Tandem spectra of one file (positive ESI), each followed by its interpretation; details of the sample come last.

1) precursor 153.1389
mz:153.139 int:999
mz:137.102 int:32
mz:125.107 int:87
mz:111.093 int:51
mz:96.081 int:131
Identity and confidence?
Composition C9H17N2+; not identified further. Class: Azepanes. Retention 11.5 min.
Peaks: 153.139 = C9H17N2+ (precursor); 125.107 = C7H13N2+; 111.093 = C6H11N2+; 96.081 = C6H10N+

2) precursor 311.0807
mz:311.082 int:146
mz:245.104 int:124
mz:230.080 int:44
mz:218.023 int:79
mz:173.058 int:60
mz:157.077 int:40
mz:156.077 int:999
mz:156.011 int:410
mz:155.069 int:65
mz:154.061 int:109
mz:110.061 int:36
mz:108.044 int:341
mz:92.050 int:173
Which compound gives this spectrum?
[M+H]+ of Sulfadimethoxine (C12H14N4O4S); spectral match. c1(OC)nc(NS(=O)(=O)c2ccc(N)cc2)cc(OC)n1 Alternative with the same formula: Sulfadoxine (COc1ncnc(NS(=O)(=O)c2ccc(N)cc2)c1OC). Compound class: Benzene and substituted derivatives. Retention 4.3 min.
Peaks: 311.082 = C12H15N4O4S+ (precursor); 245.104 = C12H13N4O2+; 218.023 = C6H8N3O4S+; 156.077 = C6H10N3O2+; 156.011 = C6H6NO2S+; 154.061 = C6H8N3O2+; 110.061 = C6H8NO+; 108.044 = C6H6NO+; 92.050 = C6H6N+

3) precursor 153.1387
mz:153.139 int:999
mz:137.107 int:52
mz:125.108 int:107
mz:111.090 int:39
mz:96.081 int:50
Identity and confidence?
Composition C9H17N2+; not identified further. Class: Azepanes. Retention 11.5 min.
Peaks: 153.139 = C9H17N2+ (precursor); 137.107 = C8H13N2+; 125.108 = C7H13N2+; 96.081 = C6H10N+

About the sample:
Species: Mus musculus
Instrument: maXis
Preparation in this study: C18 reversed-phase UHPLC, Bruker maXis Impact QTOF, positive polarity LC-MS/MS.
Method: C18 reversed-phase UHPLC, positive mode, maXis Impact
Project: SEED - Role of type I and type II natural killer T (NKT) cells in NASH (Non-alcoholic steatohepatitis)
